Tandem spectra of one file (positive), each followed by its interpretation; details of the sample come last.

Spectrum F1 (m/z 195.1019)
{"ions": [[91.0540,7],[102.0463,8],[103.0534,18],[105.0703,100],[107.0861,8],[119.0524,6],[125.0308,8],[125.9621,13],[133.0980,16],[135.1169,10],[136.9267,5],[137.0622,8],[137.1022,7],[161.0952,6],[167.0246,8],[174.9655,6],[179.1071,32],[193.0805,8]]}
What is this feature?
Ion formula C11H15O3+; adduct and structure open. Eluted at 3.1 min.

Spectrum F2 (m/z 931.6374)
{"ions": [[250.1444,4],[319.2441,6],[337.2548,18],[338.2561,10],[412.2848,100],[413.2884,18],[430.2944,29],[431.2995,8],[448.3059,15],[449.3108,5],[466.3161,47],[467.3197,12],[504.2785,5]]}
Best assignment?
Ion formula C52H87N2O12+; adduct and structure open. Likely class: Steroids and steroid derivatives. Eluted at 4.1 min.
Structure candidates for C26H43NO6 [2M+H]+, most likely first: glycocholic acid, CC(CCC(=O)NCC(=O)O)C1CCC2C3C(O)CC4CC(O)CCC4(C)C3CC(O)C12C 30%; something else 70%

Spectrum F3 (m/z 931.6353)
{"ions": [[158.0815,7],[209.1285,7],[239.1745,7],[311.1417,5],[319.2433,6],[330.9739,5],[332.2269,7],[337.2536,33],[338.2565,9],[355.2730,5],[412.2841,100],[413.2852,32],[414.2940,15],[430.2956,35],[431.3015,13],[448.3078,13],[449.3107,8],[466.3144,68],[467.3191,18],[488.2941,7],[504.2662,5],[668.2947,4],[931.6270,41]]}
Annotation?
Ion formula C52H87N2O12+; adduct and structure open. Likely class: Steroids and steroid derivatives. Eluted at 4.1 min.
Structure candidates for C26H43NO6 [2M+H]+, most likely first: glycocholic acid, CC(CCC(=O)NCC(=O)O)C1CCC2C3C(O)CC4CC(O)CCC4(C)C3CC(O)C12C 30%; something else 70%

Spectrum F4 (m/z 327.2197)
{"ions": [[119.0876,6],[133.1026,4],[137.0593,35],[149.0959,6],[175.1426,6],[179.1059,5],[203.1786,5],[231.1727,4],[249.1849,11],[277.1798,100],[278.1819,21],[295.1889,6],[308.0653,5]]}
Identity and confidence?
Ion C18H31O5+, likely [M+H]+ of C18H30O5; structure open. Eluted at 5.5 min.
Structure candidates for C18H30O5 [M+H]+, most likely first: 11-(2-methoxy-3,4-dimethyl-5-oxofuran-2-yl)undecanoic acid, COC1(CCCCCCCCCCC(=O)O)OC(=O)C(C)=C1C 41%; COC(=O)CCCCCCCCCCC1(O)OC(=O)C(C)=C1C 11%; something else 48%

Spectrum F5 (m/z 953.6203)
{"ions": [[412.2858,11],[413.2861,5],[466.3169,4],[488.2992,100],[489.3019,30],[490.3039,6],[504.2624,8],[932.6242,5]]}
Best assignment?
Ion formula C52H86N2NaO12+; adduct and structure open. Likely class: Steroids and steroid derivatives. Eluted at 4.2 min.
Structure candidates for C26H43NO6 [2M+Na]+, most likely first: glycocholic acid, CC(CCC(=O)NCC(=O)O)C1CCC2C3C(O)CC4CC(O)CCC4(C)C3CC(O)C12C 30%; something else 70%

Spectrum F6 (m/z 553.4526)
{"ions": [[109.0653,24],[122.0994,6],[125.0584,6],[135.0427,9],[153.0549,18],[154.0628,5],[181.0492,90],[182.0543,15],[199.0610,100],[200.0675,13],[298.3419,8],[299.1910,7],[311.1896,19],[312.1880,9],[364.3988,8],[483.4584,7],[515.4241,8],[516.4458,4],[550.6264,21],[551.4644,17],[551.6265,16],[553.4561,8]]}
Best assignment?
Ion C33H61O6+, likely [M+H]+ of C33H60O6; structure open. Eluted at 13.3 min.
Structure candidates for C33H60O6 [M+H]+, most likely first: tris(2-ethylhexyl) cyclohexane-1,2,4-tricarboxylate, CCCCC(CC)COC(=O)C1CCC(C(=O)OCC(CC)CCCC)C(C(=O)OCC(CC)CCCC)C1 18%; tris(2-ethylhexyl) cyclohexane-1,2,3-tricarboxylate, CCCCC(CC)COC(=O)C1CCCC(C(=O)OCC(CC)CCCC)C1C(=O)OCC(CC)CCCC 13%; trioctyl cyclohexane-1,3,5-tricarboxylate, CCCCCCCCOC(=O)C1CC(C(=O)OCCCCCCCC)CC(C(=O)OCCCCCCCC)C1 6%; tris(2-ethylhexyl) cyclohexane-1,3,5-tricarboxylate, CCCCC(CC)COC(=O)C1CC(C(=O)OCC(CC)CCCC)CC(C(=O)OCC(CC)CCCC)C1 4%; tris(6-methylheptyl) cyclohexane-1,3,5-tricarboxylate, CC(C)CCCCCOC(=O)C1CC(C(=O)OCCCCCC(C)C)CC(C(=O)OCCCCCC(C)C)C1 3%; something else 56%

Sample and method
Organism: Cyanobacteria
MS platform: maXis
Preparation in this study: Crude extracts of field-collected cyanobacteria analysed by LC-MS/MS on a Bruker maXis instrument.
Method: maXis LC-MS/MS
Material: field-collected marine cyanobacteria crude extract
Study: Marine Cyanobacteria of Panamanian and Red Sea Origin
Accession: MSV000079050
